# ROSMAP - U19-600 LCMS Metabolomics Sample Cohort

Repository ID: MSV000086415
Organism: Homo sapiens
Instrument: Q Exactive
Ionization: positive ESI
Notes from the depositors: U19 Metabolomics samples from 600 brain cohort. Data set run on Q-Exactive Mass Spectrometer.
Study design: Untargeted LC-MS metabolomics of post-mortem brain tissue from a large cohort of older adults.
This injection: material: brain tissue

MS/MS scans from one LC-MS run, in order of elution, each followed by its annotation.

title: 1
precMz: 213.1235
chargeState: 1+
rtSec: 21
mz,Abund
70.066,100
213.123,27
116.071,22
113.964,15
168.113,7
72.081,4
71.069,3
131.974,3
C10H17N2O3+; most likely C10H16N2O3 as [M+H]+. No structure assigned.
Possible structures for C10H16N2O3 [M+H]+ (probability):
Pro-Pro, O=C(O)C1CCCN1C(=O)C1CCCN1 32%
1-(2-aminopent-4-enoyl)pyrrolidine-2-carboxylic acid, C=CCC(N)C(=O)N1CCCC1C(=O)O 3%
not listed 65%
Assigned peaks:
213.123: C10H17N2O3+ (precursor)
116.071: C5H10NO2+ loss of C5H7NO
70.066: C4H8N+

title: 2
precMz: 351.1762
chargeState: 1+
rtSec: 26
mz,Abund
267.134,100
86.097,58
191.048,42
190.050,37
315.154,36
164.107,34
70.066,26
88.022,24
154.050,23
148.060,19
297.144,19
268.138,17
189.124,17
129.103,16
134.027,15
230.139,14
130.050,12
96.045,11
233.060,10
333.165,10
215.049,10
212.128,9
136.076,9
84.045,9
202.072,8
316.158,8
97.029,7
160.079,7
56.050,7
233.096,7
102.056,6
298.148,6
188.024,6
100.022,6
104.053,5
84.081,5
C14H27N2O8+; most likely C14H26N2O8 as [M+H]+. No structure assigned. Class: Carboxylic acids and derivatives.
Assigned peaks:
267.134: C13H19N2O4+ loss of CH8O4
230.139: C11H20NO4+
212.128: C11H18NO3+
202.072: C8H12NO5+
190.050: C10H8NO3+
189.124: C8H17N2O3+
164.107: C10H14NO+
154.050: C7H8NO3+
148.060: C5H10NO4+
136.076: C8H10NO+
130.050: C5H8NO3+
129.103: C6H13N2O+
102.056: C4H8NO2+
97.029: C5H5O2+
96.045: C5H6NO+
86.097: C5H12N+
84.081: C5H10N+
84.045: C4H6NO+
70.066: C4H8N+
56.050: C3H6N+

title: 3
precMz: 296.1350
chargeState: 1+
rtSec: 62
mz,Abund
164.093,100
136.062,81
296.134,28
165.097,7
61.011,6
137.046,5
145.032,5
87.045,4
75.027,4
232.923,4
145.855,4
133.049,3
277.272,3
C12H18N5O4+; most likely C12H17N5O4 as [M+H]+. No structure assigned. Class: Purine nucleosides.
Possible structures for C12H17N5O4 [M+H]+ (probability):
n6-ethyladenosine, CCNc1ncnc2c1ncn2C1OC(CO)C(O)C1O 38%
not listed 62%
Assigned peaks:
296.134: C12H18N5O4+ (precursor)
164.093: C7H10N5+
137.046: C5H5N4O+
136.062: C5H6N5+
87.045: C4H7O2+

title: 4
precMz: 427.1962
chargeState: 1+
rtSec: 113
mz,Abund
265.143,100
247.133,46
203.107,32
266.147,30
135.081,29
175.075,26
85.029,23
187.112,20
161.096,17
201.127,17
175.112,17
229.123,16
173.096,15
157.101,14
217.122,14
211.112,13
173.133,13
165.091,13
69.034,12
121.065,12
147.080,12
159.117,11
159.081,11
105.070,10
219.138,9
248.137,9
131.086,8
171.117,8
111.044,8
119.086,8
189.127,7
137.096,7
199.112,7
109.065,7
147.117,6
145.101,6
C21H31O9+; most likely C21H30O9 as [M+H]+. No structure assigned.
Assigned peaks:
265.143: C15H21O4+
247.133: C15H19O3+
229.123: C15H17O2+
219.138: C14H19O2+
217.122: C14H17O2+
211.112: C15H15O+
203.107: C13H15O2+
201.127: C14H17O+
199.112: C14H15O+
187.112: C13H15O+
175.112: C12H15O+
175.075: C11H11O2+
173.133: C13H17+
173.096: C12H13O+
171.117: C13H15+
165.091: C10H13O2+
161.096: C11H13O+
159.117: C12H15+
159.081: C11H11O+
157.101: C12H13+
147.117: C11H15+
147.080: C10H11O+
145.101: C11H13+
137.096: C9H13O+
135.081: C9H11O+
131.086: C10H11+
121.065: C8H9O+
119.086: C9H11+
111.044: C6H7O2+
109.065: C7H9O+
105.070: C8H9+
85.029: C4H5O2+
69.034: C4H5O+

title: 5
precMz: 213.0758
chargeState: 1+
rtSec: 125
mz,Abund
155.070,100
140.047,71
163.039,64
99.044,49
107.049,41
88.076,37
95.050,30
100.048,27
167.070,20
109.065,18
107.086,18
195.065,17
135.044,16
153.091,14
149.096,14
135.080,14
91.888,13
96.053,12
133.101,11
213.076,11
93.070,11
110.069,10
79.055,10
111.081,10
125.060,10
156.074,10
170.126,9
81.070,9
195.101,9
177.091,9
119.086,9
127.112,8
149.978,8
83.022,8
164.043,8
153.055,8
C10H13O5+; most likely C10H12O5 as [M+H]+. No structure assigned.
Possible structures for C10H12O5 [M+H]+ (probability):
Danielone, COc1cc(C(=O)CO)cc(OC)c1O 52%
2-hydroxy-1-(3-hydroxy-2,4-dimethoxyphenyl)ethanone, COc1ccc(C(=O)CO)c(OC)c1O 3%
not listed 45%
Assigned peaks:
213.076: C10H13O5+ (precursor)
195.065: C10H11O4+ loss of H2O
167.070: C9H11O3+ loss of CH2O2
163.039: C9H7O3+ loss of CH6O2
155.070: C8H11O3+ loss of C2H2O2
153.055: C8H9O3+ loss of C2H4O2
140.047: C7H8O3+•
135.080: C9H11O+ loss of CH2O4
135.044: C8H7O2+ loss of C2H6O3
125.060: C7H9O2+ loss of C3H4O3
111.081: C7H11O+
109.065: C7H9O+
107.086: C8H11+
107.049: C7H7O+
99.044: C5H7O2+
95.050: C6H7O+
93.070: C7H9+
81.070: C6H9+
79.055: C6H7+

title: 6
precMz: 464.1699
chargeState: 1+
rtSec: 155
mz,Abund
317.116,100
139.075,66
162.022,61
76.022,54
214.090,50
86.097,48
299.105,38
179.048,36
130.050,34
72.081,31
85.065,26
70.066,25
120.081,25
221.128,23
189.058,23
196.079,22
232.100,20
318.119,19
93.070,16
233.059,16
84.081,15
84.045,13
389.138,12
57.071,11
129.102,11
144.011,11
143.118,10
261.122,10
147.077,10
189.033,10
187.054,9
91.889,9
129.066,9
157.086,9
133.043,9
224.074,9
C18H30N3O9S+; most likely C18H29N3O9S as [M+H]+. No structure assigned.
Assigned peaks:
389.138: C16H25N2O7S+ loss of C2H5NO2
317.116: C13H21N2O5S+
224.074: C11H14NO2S+
221.128: C12H17N2O2+
214.090: C10H16NO2S+
196.079: C10H14NOS+
189.058: C8H13O3S+
162.022: C5H8NO3S+
157.086: C8H13O3+
147.077: C5H11N2O3+
144.011: C5H6NO2S+
143.118: C7H15N2O+
139.075: C8H11O2+
133.043: C4H9N2OS+
130.050: C5H8NO3+
129.102: C6H13N2O+
129.066: C5H9N2O2+
120.081: C8H10N+
93.070: C7H9+
86.097: C5H12N+
85.065: C5H9O+
84.081: C5H10N+
84.045: C4H6NO+
76.022: C2H6NS+
72.081: C4H10N+
70.066: C4H8N+
57.071: C4H9+

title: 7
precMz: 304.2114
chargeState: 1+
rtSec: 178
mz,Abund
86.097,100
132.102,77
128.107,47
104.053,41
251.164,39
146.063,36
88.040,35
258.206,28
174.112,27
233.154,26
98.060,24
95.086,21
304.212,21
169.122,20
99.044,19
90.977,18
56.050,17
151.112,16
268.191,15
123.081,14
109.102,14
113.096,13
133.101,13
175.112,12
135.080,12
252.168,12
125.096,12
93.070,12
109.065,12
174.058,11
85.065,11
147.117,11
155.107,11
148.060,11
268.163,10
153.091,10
C15H30NO5+; most likely C15H29NO5 as [M+H]+. No structure assigned. Class: Carboxylic acids and derivatives.
Assigned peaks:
304.212: C15H30NO5+ (precursor)
268.191: C15H26NO3+ loss of 2 H2O
258.206: C14H28NO3+ loss of CH2O2
251.164: C15H23O3+ loss of 2 H2O + NH3
233.154: C15H21O2+ loss of H9NO3
175.112: C12H15O+
174.112: C8H16NO3+
169.122: C10H17O2+
155.107: C9H15O2+
153.091: C9H13O2+
151.112: C10H15O+
148.060: C5H10NO4+
147.117: C11H15+
135.080: C9H11O+
133.101: C10H13+
132.102: C6H14NO2+
128.107: C7H14NO+
125.096: C8H13O+
123.081: C8H11O+
113.096: C7H13O+
109.102: C8H13+
109.065: C7H9O+
99.044: C5H7O2+
98.060: C5H8NO+
95.086: C7H11+
93.070: C7H9+
88.040: C3H6NO2+
86.097: C5H12N+
85.065: C5H9O+
56.050: C3H6N+

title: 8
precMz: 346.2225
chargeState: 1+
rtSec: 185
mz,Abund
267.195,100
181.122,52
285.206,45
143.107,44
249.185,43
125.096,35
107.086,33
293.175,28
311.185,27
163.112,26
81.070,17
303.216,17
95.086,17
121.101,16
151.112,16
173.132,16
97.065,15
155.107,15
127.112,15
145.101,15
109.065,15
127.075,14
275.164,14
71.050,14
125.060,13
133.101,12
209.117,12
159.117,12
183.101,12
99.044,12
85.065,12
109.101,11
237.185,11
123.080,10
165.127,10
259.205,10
C17H32NO6+; most likely C17H28O6 as [M+NH4]+. No structure assigned.
Assigned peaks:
293.175: C17H25O4+ loss of 2 H2O + NH3
285.206: C16H29O4+ loss of CH3NO2
275.164: C17H23O3+ loss of H9NO3
267.195: C16H27O3+ loss of CH5NO3
249.185: C16H25O2+ loss of CH7NO4
237.185: C15H25O2+
183.101: C10H15O3+
181.122: C11H17O2+
173.132: C13H17+
165.127: C11H17O+
163.112: C11H15O+
159.117: C12H15+
155.107: C9H15O2+
151.112: C10H15O+
145.101: C11H13+
143.107: C8H15O2+
133.101: C10H13+
127.112: C8H15O+
127.075: C7H11O2+
125.096: C8H13O+
125.060: C7H9O2+
123.080: C8H11O+
121.101: C9H13+
109.101: C8H13+
109.065: C7H9O+
107.086: C8H11+
99.044: C5H7O2+
97.065: C6H9O+
95.086: C7H11+
85.065: C5H9O+
81.070: C6H9+
71.050: C4H7O+

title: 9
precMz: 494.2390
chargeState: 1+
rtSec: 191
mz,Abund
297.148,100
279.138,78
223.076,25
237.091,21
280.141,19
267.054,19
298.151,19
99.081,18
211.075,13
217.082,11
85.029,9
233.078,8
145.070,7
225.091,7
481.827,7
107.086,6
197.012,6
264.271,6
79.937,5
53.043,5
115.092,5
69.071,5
C25H36NO9+; most likely C25H32O9 as [M+NH4]+. No structure assigned.
Assigned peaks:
297.148: C19H21O3+
267.054: C15H9NO4+•
237.091: C16H13O2+
225.091: C15H13O2+
223.076: C15H11O2+
211.075: C14H11O2+
107.086: C8H11+
99.081: C6H11O+
85.029: C4H5O2+
69.071: C5H9+

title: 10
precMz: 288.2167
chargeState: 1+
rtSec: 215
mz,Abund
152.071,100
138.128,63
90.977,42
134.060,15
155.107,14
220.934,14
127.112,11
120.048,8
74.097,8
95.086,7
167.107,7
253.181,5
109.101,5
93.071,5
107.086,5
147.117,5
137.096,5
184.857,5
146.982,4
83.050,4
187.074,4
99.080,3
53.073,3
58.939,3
The ion is C15H30NO4+.
Assigned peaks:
253.181: C15H25O3+ loss of H2O + NH3
155.107: C9H15O2+
152.071: C8H10NO2+
147.117: C11H15+
137.096: C9H13O+
127.112: C8H15O+
109.101: C8H13+
107.086: C8H11+
95.086: C7H11+
93.071: C7H9+

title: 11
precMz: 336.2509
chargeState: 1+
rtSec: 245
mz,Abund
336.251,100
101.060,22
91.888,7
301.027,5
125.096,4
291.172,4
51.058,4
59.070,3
The ion is C18H35NNaO3+. This ion alone may not settle the call.
Assigned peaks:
336.251: C18H35NNaO3+ (precursor)
125.096: C8H13O+
101.060: C5H9O2+

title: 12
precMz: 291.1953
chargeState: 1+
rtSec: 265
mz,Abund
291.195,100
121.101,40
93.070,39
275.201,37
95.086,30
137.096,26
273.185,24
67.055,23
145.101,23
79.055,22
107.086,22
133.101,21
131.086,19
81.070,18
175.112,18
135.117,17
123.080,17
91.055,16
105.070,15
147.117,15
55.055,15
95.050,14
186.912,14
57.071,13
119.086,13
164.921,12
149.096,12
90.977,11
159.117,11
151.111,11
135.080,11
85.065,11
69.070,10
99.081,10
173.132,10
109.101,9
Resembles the [M+H-H2O]+ spectrum of FA 18:3;O (m/z 277.2162); the precursor differs by +O -H2. Ion formula C18H27O3+. Treat the relationship as a lead only.
Assigned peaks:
291.195: C18H27O3+ (precursor)
273.185: C18H25O2+ loss of H2O
175.112: C12H15O+
173.132: C13H17+
159.117: C12H15+
151.111: C10H15O+
149.096: C10H13O+
147.117: C11H15+
145.101: C11H13+
137.096: C9H13O+
135.117: C10H15+
135.080: C9H11O+
133.101: C10H13+
131.086: C10H11+
123.080: C8H11O+
121.101: C9H13+
119.086: C9H11+
109.101: C8H13+
107.086: C8H11+
105.070: C8H9+
99.081: C6H11O+
95.086: C7H11+
95.050: C6H7O+
93.070: C7H9+
91.055: C7H7+
85.065: C5H9O+
81.070: C6H9+
79.055: C6H7+
69.070: C5H9+
67.055: C5H7+
57.071: C4H9+
55.055: C4H7+

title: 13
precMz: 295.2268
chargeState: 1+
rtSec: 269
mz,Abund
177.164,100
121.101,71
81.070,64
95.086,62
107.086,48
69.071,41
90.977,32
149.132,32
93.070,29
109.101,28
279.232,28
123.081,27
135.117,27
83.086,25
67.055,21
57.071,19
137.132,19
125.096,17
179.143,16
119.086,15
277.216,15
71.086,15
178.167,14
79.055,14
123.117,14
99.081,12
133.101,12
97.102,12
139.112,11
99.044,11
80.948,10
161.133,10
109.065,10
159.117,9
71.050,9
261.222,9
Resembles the [M+H-H2O]+ spectrum of FA 16:1 (m/z 237.2213); the precursor differs by +C2H2O2. That gives C18H31O3+. The link is tentative.
Assigned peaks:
277.216: C18H29O2+ loss of H2O
179.143: C12H19O+
177.164: C13H21+
149.132: C11H17+
139.112: C9H15O+
137.132: C10H17+
135.117: C10H15+
133.101: C10H13+
125.096: C8H13O+
123.117: C9H15+
123.081: C8H11O+
121.101: C9H13+
119.086: C9H11+
109.101: C8H13+
107.086: C8H11+
99.081: C6H11O+
97.102: C7H13+
95.086: C7H11+
93.070: C7H9+
83.086: C6H11+
81.070: C6H9+
79.055: C6H7+
71.086: C5H11+
71.050: C4H7O+
69.071: C5H9+
67.055: C5H7+
57.071: C4H9+

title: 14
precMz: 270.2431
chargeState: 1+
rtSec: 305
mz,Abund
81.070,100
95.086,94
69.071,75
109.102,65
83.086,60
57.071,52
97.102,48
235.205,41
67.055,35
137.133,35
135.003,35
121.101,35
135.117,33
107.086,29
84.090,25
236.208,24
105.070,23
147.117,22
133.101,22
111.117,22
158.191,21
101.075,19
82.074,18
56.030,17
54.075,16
The ion is C16H32NO2+.
Assigned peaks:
158.191: C10H24N+
147.117: C11H15+
137.133: C10H17+
135.117: C10H15+
133.101: C10H13+
121.101: C9H13+
111.117: C8H15+
109.102: C8H13+
107.086: C8H11+
105.070: C8H9+
97.102: C7H13+
95.086: C7H11+
83.086: C6H11+
81.070: C6H9+
69.071: C5H9+
67.055: C5H7+
57.071: C4H9+

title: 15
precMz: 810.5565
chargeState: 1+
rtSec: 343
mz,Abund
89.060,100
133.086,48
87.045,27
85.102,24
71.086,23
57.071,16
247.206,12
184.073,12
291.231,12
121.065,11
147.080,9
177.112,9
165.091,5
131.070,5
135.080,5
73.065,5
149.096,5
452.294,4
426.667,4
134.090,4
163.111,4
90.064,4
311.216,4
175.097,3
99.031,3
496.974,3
C41H80NO14+; most likely C41H76O14 as [M+NH4]+. No structure assigned.
Possible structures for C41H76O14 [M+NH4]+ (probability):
CCCCCCCCCc1ccc(OCCOCCOCCOCCOCCOCCOCCOCCOCCOCCOCCOCCOCCO)cc1 46%
CCCCCCC(C)(C)c1ccc(OCCOCCOCCOCCOCCOCCOCCOCCOCCOCCOCCOCCOCCO)cc1 7%
CCC(C)CCC(CC)c1ccc(OCCOCCOCCOCCOCCOCCOCCOCCOCCOCCOCCOCCOCCO)cc1 5%
CCCCCC(C)(CC)c1ccc(OCCOCCOCCOCCOCCOCCOCCOCCOCCOCCOCCOCCOCCO)cc1 4%
not listed 38%
Assigned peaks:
247.206: C17H27O+
184.073: C9H12O4+•
177.112: C8H17O4+
165.091: C10H13O2+
149.096: C10H13O+
147.080: C10H11O+
135.080: C9H11O+
133.086: C6H13O3+
131.070: C6H11O3+
121.065: C8H9O+
89.060: C4H9O2+
87.045: C4H7O2+
85.102: C6H13+
73.065: C4H9O+
71.086: C5H11+
57.071: C4H9+
